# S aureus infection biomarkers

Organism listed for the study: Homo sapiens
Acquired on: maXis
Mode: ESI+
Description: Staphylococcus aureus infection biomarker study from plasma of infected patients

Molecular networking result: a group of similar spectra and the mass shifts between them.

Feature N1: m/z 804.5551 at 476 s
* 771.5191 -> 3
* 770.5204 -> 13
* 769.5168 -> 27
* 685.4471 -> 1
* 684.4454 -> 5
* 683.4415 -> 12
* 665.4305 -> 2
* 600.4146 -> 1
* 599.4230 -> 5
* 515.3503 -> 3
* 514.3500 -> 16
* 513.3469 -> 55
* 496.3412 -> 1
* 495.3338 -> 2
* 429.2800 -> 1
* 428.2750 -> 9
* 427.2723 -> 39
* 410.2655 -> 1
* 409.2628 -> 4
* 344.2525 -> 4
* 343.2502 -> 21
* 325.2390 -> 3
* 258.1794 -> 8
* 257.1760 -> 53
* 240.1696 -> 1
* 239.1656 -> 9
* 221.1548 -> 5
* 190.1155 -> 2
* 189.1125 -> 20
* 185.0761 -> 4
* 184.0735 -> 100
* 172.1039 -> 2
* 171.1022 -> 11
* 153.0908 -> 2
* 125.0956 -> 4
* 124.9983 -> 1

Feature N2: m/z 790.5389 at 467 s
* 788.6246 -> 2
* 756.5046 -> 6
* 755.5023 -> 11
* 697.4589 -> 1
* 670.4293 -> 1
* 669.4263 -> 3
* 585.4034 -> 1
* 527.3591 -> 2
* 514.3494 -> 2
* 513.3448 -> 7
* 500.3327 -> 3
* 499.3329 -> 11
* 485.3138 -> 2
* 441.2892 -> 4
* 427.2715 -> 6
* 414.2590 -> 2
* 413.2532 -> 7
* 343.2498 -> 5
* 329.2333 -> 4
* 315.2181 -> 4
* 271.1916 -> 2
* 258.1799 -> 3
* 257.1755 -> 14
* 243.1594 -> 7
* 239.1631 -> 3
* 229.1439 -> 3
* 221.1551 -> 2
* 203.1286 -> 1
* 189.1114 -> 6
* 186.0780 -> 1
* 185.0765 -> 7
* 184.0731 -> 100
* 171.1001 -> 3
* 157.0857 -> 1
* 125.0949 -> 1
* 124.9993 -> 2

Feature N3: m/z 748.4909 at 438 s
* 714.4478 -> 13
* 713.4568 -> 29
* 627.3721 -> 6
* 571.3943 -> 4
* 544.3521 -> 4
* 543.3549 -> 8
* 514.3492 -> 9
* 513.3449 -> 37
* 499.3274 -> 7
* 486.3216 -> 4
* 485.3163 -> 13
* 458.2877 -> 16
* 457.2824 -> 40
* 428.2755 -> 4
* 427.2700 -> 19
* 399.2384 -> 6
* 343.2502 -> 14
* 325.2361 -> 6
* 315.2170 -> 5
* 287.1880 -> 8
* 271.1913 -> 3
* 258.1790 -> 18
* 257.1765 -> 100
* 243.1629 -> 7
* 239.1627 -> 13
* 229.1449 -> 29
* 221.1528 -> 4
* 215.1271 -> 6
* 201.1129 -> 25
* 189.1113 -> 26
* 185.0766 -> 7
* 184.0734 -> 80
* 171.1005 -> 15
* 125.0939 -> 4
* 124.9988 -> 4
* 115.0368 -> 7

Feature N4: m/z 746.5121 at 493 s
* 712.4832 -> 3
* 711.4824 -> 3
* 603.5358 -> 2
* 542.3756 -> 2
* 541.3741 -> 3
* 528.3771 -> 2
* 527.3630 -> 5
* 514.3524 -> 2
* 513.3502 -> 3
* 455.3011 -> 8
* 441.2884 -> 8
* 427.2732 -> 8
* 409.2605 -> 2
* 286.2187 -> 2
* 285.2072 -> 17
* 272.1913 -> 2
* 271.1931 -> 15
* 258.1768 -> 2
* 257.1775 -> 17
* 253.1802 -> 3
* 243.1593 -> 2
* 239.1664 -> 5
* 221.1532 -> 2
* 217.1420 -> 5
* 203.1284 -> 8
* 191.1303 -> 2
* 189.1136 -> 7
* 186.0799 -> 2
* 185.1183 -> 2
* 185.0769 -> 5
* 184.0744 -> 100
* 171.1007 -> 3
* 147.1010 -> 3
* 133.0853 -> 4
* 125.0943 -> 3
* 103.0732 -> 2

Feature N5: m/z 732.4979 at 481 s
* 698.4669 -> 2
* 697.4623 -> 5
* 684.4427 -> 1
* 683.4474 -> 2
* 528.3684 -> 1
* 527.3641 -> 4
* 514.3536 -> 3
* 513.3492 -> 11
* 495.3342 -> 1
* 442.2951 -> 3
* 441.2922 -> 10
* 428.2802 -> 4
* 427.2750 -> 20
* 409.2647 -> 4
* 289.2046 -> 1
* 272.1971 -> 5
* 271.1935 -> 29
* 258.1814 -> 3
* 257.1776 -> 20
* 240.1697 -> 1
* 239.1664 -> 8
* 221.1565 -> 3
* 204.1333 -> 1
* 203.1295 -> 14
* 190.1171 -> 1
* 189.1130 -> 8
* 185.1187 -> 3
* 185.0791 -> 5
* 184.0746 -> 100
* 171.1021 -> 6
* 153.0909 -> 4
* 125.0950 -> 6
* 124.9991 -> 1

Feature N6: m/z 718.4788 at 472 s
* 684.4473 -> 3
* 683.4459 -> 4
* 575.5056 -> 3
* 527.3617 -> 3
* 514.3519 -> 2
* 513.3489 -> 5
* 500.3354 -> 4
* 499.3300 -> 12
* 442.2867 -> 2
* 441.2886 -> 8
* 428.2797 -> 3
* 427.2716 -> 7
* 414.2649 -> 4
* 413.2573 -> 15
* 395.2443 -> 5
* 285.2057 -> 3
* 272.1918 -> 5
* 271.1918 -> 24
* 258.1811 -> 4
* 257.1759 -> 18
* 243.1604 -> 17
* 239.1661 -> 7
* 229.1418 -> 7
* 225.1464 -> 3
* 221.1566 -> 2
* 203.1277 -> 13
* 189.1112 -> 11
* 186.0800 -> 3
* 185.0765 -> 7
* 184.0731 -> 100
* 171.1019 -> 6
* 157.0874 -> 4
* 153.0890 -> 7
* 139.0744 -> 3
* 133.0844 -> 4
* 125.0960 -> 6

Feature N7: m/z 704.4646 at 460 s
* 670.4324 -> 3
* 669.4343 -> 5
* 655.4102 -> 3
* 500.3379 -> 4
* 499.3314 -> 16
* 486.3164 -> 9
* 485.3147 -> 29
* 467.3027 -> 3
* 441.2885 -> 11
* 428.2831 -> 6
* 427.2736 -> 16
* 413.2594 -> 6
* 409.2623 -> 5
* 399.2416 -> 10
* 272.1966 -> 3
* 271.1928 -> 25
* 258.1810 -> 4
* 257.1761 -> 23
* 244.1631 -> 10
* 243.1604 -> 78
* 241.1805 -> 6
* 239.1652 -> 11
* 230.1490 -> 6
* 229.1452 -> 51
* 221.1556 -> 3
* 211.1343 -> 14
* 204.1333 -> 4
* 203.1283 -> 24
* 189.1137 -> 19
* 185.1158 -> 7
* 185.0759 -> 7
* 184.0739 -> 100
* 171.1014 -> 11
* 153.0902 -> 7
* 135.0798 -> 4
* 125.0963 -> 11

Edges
N1 = N5 +C4H8O (72.0572)
N1 = N2 +CH2 (14.0161)
N1 = N3 +C4H8 (56.0641)
N1 = N4 +C3H6O (58.0429)
N5 = N6 +CH2 (14.0190)
N5 = N7 +C2H4 (28.0333)

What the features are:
N1: Fragment formulas: 769.5168 C46H74O7P+, 221.1548 C14H21O2+, 189.1125 C9H17O4+, 171.1022 C9H15O3+. Fragments are those of a phosphatidylcholine. Mass fits PC 38:7, C46H78NO8P, as [M+H]+.
N5: Level 3: PC O-34:8 | C42H70NO7P | [M+H]+.
N2: Formula only (level 4): ion C45H77NO8P+; adduct uncertain.
N3: [M+H]+ of PC 34:7, C42H70NO8P (rule-based lipid annotation). Only the total of carbons and double bonds is known.
N4: Level 4: C43H73NO7P+.
N6: Assigned ions: 499.3300 C31H48O3P+, 229.1418 C12H21O4+, 203.1277 C10H19O4+, 189.1112 C9H17O4+. Formula only (level 4): ion C41H69NO7P+; adduct uncertain.
N7: Assigned ions: 499.3314 C31H48O3P+, 485.3147 C30H46O3P+, 203.1283 C10H19O4+, 125.0963 C8H13O+. [M+H]+ of PC O-32:8, C40H66NO7P (rule-based lipid annotation).
